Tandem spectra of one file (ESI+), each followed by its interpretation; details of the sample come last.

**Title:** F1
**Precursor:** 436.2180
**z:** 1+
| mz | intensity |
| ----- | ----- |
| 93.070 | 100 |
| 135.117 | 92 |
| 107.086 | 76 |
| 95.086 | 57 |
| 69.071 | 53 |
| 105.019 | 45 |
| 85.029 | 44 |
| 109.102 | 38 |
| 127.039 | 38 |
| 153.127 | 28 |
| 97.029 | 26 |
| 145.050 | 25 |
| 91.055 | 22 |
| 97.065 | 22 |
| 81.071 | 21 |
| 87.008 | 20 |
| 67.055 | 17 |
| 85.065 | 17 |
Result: Level 3: related to the [M+NH4]+ ion of 2-[(2E)-4-hydroxy-3,7-dimethylocta-2,6-dienoxy]-6-(hydroxymethyl)oxane-3,4,5-triol, CC(C)=CCC(O)C(C)=CCOC1OC(CO)C(O)C(O)C1O, with +C3H2O3 (+86.0004 Da). That gives C19H30O10 ([M+NH4]+). Most simply a malonyl group added, position undetermined. The link is tentative. Energy setting: 27.5.
Peak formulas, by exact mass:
67.055 = C5H7+
69.071 = C5H9+
81.071 = C6H9+
85.029 = C4H5O2+
85.065 = C5H9O+
91.055 = C7H7+
93.070 = C7H9+
95.086 = C7H11+
97.029 = C5H5O2+
97.065 = C6H9O+
107.086 = C8H11+
109.102 = C8H13+
127.039 = C6H7O3+
135.117 = C10H15+
145.050 = C6H9O4+
153.127 = C10H17O+

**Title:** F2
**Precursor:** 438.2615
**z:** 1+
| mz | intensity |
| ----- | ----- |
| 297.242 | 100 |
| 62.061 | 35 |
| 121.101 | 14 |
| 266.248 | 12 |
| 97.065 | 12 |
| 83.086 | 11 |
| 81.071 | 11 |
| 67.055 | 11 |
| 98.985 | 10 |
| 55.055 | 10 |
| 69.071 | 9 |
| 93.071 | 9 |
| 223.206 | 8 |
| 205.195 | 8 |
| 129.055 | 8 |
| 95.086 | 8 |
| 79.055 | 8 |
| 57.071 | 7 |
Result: Level 3: LPE 15:1 | C20H40NO7P | [M+H]+. Energy setting: 27.5.
Peak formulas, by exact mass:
55.055 = C4H7+
57.071 = C4H9+
62.061 = C2H8NO+
67.055 = C5H7+
69.071 = C5H9+
79.055 = C6H7+
81.071 = C6H9+
83.086 = C6H11+
93.071 = C7H9+
95.086 = C7H11+
97.065 = C6H9O+
98.985 = H4O4P+
121.101 = C9H13+
129.055 = C6H9O3+
205.195 = C15H25+
223.206 = C15H27O+
266.248 = C17H32NO+
297.242 = C18H33O3+

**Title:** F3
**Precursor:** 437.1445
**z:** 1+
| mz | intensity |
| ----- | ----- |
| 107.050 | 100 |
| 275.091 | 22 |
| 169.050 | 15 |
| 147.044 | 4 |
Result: Phloridzin, C21H24O10, [M+H]+, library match (level 2). SMILES O=C(CCc1ccc(O)cc1)c1c(O)cc(O)cc1OC1OC(CO)C(O)C(O)C1O The spectrum does not separate it from Trilobatin (O=C(CCc1ccc(O)cc1)c1c(O)cc(OC2OC(CO)C(O)C(O)C2O)cc1O). Energy setting: 27.5.
Peak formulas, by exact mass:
107.050 = C7H7O+
169.050 = C8H9O4+
275.091 = C15H15O5+

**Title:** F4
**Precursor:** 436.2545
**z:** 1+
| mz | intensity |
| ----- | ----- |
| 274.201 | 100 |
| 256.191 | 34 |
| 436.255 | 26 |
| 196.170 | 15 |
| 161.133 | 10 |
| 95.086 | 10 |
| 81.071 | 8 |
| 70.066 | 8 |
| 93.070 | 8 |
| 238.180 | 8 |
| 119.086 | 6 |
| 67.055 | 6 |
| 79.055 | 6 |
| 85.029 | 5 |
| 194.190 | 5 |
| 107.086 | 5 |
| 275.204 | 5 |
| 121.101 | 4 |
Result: Ion formula C20H38NO9+; adduct and structure open. Likely class: Fatty Acyls. (p = 0.98). Energy setting: 27.5.
Peak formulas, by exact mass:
67.055 = C5H7+
70.066 = C4H8N+
79.055 = C6H7+
81.071 = C6H9+
85.029 = C4H5O2+
93.070 = C7H9+
95.086 = C7H11+
107.086 = C8H11+
119.086 = C9H11+
121.101 = C9H13+
161.133 = C12H17+
194.190 = C13H24N+
196.170 = C12H22NO+
238.180 = C14H24NO2+
256.191 = C14H26NO3+
274.201 = C14H28NO4+
436.255 = precursor

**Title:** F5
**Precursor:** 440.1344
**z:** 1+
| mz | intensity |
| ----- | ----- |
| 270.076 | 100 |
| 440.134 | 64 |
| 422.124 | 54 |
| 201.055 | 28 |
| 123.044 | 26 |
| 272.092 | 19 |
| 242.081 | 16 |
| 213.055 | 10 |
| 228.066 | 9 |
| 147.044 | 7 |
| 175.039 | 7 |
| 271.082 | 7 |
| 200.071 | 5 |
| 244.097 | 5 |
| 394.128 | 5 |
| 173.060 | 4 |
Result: Ion formula C23H22NO8+; adduct and structure open. (p = 0.99). Energy setting: 27.5.
Peak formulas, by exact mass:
123.044 = C7H7O2+
147.044 = C9H7O2+
173.060 = C11H9O2+
175.039 = C10H7O3+
200.071 = C12H10NO2+
201.055 = C12H9O3+
213.055 = C13H9O3+
228.066 = C13H10NO3+
242.081 = C14H12NO3+
244.097 = C14H14NO3+
270.076 = C15H12NO4+
272.092 = C15H14NO4+
394.128 = C22H20NO6+
422.124 = C23H20NO7+
440.134 = precursor

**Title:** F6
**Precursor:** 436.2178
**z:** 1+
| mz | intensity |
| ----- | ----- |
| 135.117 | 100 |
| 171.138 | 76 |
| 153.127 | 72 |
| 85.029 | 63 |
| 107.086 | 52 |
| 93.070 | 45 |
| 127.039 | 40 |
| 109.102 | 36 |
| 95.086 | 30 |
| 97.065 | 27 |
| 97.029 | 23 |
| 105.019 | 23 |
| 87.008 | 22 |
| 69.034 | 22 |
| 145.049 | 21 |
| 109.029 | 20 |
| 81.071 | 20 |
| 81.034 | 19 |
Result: Likely formula C19H30O10 ([M+NH4]+, ion C19H34NO10+). Likely class: Prenol lipids. (p = 0.99). Energy setting: 27.5.
Candidates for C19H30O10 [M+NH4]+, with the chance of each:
CC(C)C1=C(OC2OC(COC(=O)CC(=O)O)C(O)C(O)C2O)CC(C)(O)CC1: 8%
CC(C)C1=CC(OC2OC(COC(=O)CC(=O)O)C(O)C(O)C2O)C(C)(O)CC1: 7%
something else: 85%
Peak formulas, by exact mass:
69.034 = C4H5O+
81.034 = C5H5O+
81.071 = C6H9+
85.029 = C4H5O2+
87.008 = C3H3O3+
93.070 = C7H9+
95.086 = C7H11+
97.029 = C5H5O2+
97.065 = C6H9O+
105.019 = C3H5O4+
107.086 = C8H11+
109.029 = C6H5O2+
109.102 = C8H13+
127.039 = C6H7O3+
135.117 = C10H15+
145.049 = C6H9O4+
153.127 = C10H17O+
171.138 = C10H19O2+

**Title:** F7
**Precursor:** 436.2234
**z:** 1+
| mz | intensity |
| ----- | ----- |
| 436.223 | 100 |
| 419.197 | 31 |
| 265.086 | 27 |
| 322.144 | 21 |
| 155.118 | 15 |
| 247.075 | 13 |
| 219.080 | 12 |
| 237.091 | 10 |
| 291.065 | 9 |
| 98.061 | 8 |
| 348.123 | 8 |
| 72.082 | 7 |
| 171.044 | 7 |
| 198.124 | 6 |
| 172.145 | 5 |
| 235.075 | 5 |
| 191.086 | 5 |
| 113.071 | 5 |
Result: Likely formula C25H29N3O4 ([M+H]+, ion C25H30N3O4+). (p = 0.95). Energy setting: 27.5.
Peak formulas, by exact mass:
72.082 = C4H10N+
98.061 = C5H8NO+
113.071 = C5H9N2O+
155.118 = C8H15N2O+
171.044 = C11H7O2+
172.145 = C8H18N3O+
191.086 = C15H11+
198.124 = C9H16N3O2+
219.080 = C16H11O+
235.075 = C16H11O2+
237.091 = C16H13O2+
247.075 = C17H11O2+
265.086 = C17H13O3+
291.065 = C18H11O4+
322.144 = C20H20NO3+
348.123 = C21H18NO4+
419.197 = C25H27N2O4+
436.223 = precursor

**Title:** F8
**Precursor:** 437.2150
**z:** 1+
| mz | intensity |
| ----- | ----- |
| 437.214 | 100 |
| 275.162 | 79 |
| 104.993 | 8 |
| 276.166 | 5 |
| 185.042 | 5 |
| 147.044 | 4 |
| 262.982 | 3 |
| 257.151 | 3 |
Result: Likely formula C21H34O8 ([M+Na]+, ion C21H34NaO8+). (p = 0.95). Energy setting: 27.5.
Peak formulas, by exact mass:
147.044 = C9H7O2+
185.042 = C6H10NaO5+
257.151 = C15H22NaO2+
275.162 = C15H24NaO3+
437.214 = precursor

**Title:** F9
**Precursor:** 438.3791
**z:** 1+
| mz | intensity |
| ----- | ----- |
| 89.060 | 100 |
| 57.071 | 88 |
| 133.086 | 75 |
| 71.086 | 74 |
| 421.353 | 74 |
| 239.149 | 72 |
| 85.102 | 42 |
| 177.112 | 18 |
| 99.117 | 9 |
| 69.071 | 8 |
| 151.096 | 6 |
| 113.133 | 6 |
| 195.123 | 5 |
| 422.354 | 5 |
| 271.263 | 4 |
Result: Likely formula C23H48O6 ([M+NH4]+, ion C23H52NO6+). Likely class: Organooxygen compounds. (p = 0.99). Energy setting: 27.5.
Candidates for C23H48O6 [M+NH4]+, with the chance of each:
2-[2-[2-[2-(2-tridecoxyethoxy)ethoxy]ethoxy]ethoxy]ethanol, CCCCCCCCCCCCCOCCOCCOCCOCCOCCO: 30%
something else: 70%
Peak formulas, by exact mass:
57.071 = C4H9+
69.071 = C5H9+
71.086 = C5H11+
85.102 = C6H13+
99.117 = C7H15+
113.133 = C8H17+
151.096 = C6H15O4+
195.123 = C8H19O5+
239.149 = C10H23O6+
421.353 = C23H49O6+

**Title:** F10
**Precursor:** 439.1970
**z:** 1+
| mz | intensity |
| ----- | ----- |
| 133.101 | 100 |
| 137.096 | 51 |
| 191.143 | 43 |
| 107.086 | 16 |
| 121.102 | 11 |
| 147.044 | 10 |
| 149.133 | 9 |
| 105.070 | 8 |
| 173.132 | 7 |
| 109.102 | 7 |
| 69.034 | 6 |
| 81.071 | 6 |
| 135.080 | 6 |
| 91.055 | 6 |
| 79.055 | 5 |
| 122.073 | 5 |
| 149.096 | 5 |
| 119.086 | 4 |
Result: Ion formula C22H31O9+; adduct and structure open. (p = 0.94). Energy setting: 27.5.
Peak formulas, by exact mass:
69.034 = C4H5O+
79.055 = C6H7+
81.071 = C6H9+
91.055 = C7H7+
105.070 = C8H9+
107.086 = C8H11+
109.102 = C8H13+
119.086 = C9H11+
121.102 = C9H13+
133.101 = C10H13+
135.080 = C9H11O+
137.096 = C9H13O+
147.044 = C9H7O2+
149.096 = C10H13O+
149.133 = C11H17+
173.132 = C13H17+
191.143 = C13H19O+

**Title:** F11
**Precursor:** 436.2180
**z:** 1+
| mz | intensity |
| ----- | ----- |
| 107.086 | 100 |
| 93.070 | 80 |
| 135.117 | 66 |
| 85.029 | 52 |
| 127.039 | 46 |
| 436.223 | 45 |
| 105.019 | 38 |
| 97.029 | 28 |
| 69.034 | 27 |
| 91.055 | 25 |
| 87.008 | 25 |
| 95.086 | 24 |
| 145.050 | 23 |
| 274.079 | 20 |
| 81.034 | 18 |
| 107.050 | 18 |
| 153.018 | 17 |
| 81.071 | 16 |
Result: Likely formula C19H30O10 ([M+NH4]+, ion C19H34NO10+). (p = 0.96). Energy setting: 27.5.
Candidates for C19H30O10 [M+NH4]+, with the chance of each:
CC(C)C1=CC(OC2OC(COC(=O)CC(=O)O)C(O)C(O)C2O)C(C)(O)CC1: 10%
CC(C)C1=C(OC2OC(COC(=O)CC(=O)O)C(O)C(O)C2O)CC(C)(O)CC1: 4%
something else: 86%
Peak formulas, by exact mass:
69.034 = C4H5O+
81.034 = C5H5O+
81.071 = C6H9+
85.029 = C4H5O2+
87.008 = C3H3O3+
91.055 = C7H7+
93.070 = C7H9+
95.086 = C7H11+
97.029 = C5H5O2+
105.019 = C3H5O4+
107.050 = C7H7O+
107.086 = C8H11+
127.039 = C6H7O3+
135.117 = C10H15+
145.050 = C6H9O4+
153.018 = C7H5O4+
436.223 = precursor

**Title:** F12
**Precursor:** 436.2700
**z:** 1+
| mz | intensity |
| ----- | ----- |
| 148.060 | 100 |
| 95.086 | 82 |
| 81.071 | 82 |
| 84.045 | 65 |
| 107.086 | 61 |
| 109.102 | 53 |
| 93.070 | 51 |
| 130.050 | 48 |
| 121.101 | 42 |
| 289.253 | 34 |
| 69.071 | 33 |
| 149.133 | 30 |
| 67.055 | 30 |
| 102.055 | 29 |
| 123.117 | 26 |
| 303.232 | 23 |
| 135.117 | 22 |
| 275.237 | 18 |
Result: Ion formula C24H38NO6+; adduct and structure open. (p = 0.91). Energy setting: 27.5.
Peak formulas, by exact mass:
67.055 = C5H7+
69.071 = C5H9+
81.071 = C6H9+
93.070 = C7H9+
95.086 = C7H11+
107.086 = C8H11+
109.102 = C8H13+
121.101 = C9H13+
123.117 = C9H15+
135.117 = C10H15+
149.133 = C11H17+
275.237 = C19H31O+
289.253 = C20H33O+
303.232 = C20H31O2+

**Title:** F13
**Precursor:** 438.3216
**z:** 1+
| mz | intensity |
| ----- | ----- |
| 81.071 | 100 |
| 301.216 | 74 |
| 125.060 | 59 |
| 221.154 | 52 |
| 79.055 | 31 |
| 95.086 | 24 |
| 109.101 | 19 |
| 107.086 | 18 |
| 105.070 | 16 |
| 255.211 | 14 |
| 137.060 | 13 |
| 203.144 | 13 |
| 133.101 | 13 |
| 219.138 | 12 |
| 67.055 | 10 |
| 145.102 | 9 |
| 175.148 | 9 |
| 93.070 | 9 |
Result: Likely formula C25H40O5 ([M+NH4]+, ion C25H44NO5+). (p = 0.94). Energy setting: 27.5.
Peak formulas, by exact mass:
67.055 = C5H7+
79.055 = C6H7+
81.071 = C6H9+
93.070 = C7H9+
95.086 = C7H11+
105.070 = C8H9+
107.086 = C8H11+
109.101 = C8H13+
125.060 = C7H9O2+
133.101 = C10H13+
137.060 = C8H9O2+
145.102 = C11H13+
175.148 = C13H19+
203.144 = C14H19O+
219.138 = C14H19O2+
221.154 = C14H21O2+

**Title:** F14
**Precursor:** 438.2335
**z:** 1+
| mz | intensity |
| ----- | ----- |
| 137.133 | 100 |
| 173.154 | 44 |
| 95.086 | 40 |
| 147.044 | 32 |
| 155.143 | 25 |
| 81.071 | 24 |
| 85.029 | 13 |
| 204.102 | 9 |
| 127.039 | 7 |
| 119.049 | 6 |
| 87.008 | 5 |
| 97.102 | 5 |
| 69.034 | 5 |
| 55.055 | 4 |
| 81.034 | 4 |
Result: Likely formula C19H32O10 ([M+NH4]+, ion C19H36NO10+). (p = 0.94). Energy setting: 27.5.
Peak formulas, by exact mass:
55.055 = C4H7+
69.034 = C4H5O+
81.034 = C5H5O+
81.071 = C6H9+
85.029 = C4H5O2+
87.008 = C3H3O3+
95.086 = C7H11+
97.102 = C7H13+
119.049 = C8H7O+
127.039 = C6H7O3+
137.133 = C10H17+
147.044 = C9H7O2+
155.143 = C10H19O+
173.154 = C10H21O2+
204.102 = C12H14NO2+

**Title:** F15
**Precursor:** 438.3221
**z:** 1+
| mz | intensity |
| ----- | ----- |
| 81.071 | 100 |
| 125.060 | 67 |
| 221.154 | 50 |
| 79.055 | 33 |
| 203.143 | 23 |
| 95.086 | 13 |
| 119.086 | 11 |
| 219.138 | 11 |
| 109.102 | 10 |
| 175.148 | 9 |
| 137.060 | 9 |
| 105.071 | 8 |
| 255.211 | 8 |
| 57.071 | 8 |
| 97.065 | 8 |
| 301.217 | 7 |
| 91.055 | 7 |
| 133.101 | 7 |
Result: Likely formula C25H40O5 ([M+NH4]+, ion C25H44NO5+). (p = 0.94). Energy setting: 27.5.
Peak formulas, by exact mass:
57.071 = C4H9+
79.055 = C6H7+
81.071 = C6H9+
91.055 = C7H7+
95.086 = C7H11+
97.065 = C6H9O+
105.071 = C8H9+
109.102 = C8H13+
119.086 = C9H11+
125.060 = C7H9O2+
133.101 = C10H13+
137.060 = C8H9O2+
175.148 = C13H19+
203.143 = C14H19O+
219.138 = C14H19O2+
221.154 = C14H21O2+

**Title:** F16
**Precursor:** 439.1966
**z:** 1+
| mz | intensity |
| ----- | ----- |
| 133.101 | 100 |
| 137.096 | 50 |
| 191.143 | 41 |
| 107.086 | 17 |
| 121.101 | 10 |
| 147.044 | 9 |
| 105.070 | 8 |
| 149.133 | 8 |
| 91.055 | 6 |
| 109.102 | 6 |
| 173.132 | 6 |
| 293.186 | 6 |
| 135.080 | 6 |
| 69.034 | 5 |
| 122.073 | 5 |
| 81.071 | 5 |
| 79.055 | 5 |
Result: Ion formula C22H31O9+; adduct and structure open. (p = 0.94). Energy setting: 27.5.
Peak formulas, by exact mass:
69.034 = C4H5O+
79.055 = C6H7+
81.071 = C6H9+
91.055 = C7H7+
105.070 = C8H9+
107.086 = C8H11+
109.102 = C8H13+
121.101 = C9H13+
133.101 = C10H13+
135.080 = C9H11O+
137.096 = C9H13O+
147.044 = C9H7O2+
149.133 = C11H17+
173.132 = C13H17+
191.143 = C13H19O+

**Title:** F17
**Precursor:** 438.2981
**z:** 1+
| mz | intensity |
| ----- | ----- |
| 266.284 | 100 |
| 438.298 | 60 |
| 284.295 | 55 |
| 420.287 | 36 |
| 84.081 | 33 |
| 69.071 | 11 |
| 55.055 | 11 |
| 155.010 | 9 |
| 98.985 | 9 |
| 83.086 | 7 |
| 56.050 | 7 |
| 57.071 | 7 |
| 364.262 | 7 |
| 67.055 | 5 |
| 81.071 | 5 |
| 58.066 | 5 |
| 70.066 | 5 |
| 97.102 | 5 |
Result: Tentative: LPE O-16:1 (C21H44NO6P, [M+H]+). Energy setting: 27.5.
Peak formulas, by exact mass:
81.071 = C6H9+
83.086 = C6H11+
84.081 = C5H10N+
97.102 = C7H13+
98.985 = H4O4P+
155.010 = C3H8O5P+
266.284 = C18H36N+
284.295 = C18H38NO+
364.262 = C18H39NO4P+
420.287 = C21H43NO5P+
438.298 = precursor

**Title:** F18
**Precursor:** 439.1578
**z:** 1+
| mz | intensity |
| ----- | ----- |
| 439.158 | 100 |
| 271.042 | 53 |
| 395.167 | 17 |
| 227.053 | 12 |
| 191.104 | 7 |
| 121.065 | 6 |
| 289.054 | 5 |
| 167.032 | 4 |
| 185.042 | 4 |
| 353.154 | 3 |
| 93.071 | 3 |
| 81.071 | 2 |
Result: Likely formula C19H28O10 ([M+Na]+, ion C19H28NaO10+). (p = 0.97). Energy setting: 27.5.
Candidates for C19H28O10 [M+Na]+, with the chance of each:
CC(C)=CCCC(C)=CC(=O)OC1OC(COC(=O)CC(=O)O)C(O)C(O)C1O (in silico): 10%
something else: 90%
Peak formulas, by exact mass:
81.071 = C6H9+
93.071 = C7H9+
121.065 = C8H9O+
167.032 = C6H8NaO4+
185.042 = C6H10NaO5+
191.104 = C10H16NaO2+
227.053 = C8H12NaO6+
271.042 = C9H12NaO8+
289.054 = C9H14NaO9+
395.167 = C18H28NaO8+
439.158 = precursor

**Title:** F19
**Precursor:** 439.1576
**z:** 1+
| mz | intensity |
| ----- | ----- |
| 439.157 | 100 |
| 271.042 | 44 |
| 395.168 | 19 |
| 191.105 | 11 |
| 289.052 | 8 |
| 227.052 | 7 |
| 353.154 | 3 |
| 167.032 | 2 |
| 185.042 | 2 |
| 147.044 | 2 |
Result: Likely formula C19H28O10 ([M+Na]+, ion C19H28NaO10+). (p = 0.99). Energy setting: 27.5.
Candidates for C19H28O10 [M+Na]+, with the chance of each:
CC(C)=CCCC(C)=CC(=O)OC1OC(COC(=O)CC(=O)O)C(O)C(O)C1O (in silico): 10%
something else: 90%
Peak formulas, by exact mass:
147.044 = C9H7O2+
167.032 = C6H8NaO4+
185.042 = C6H10NaO5+
191.105 = C10H16NaO2+
227.052 = C8H12NaO6+
271.042 = C9H12NaO8+
395.168 = C18H28NaO8+
439.157 = precursor

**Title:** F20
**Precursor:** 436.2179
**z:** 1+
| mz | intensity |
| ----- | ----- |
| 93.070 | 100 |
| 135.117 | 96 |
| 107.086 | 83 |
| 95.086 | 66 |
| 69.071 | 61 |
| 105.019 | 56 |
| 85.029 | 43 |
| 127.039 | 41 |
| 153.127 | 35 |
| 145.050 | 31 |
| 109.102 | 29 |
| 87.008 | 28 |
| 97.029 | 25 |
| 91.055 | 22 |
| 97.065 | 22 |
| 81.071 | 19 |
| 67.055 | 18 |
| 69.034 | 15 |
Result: Level 3: related to the [M+NH4]+ ion of 2-[(2E)-4-hydroxy-3,7-dimethylocta-2,6-dienoxy]-6-(hydroxymethyl)oxane-3,4,5-triol, CC(C)=CCC(O)C(C)=CCOC1OC(CO)C(O)C(O)C1O, with +C3H2O3 (+86.0004 Da). So [M+NH4]+ of C19H30O10. Most simply a malonyl group added, position undetermined. The formula is firmer than the structure. Energy setting: 27.5.
Peak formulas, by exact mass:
67.055 = C5H7+
69.034 = C4H5O+
69.071 = C5H9+
81.071 = C6H9+
85.029 = C4H5O2+
91.055 = C7H7+
93.070 = C7H9+
95.086 = C7H11+
97.029 = C5H5O2+
97.065 = C6H9O+
107.086 = C8H11+
109.102 = C8H13+
127.039 = C6H7O3+
135.117 = C10H15+
145.050 = C6H9O4+
153.127 = C10H17O+

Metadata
Species named by the depositors: Sagittaria trifolia
MS platform: Q Exactive
Dataset: Reference metabolome of Sagittaria trifolia, several tissues, redundant spectra removed
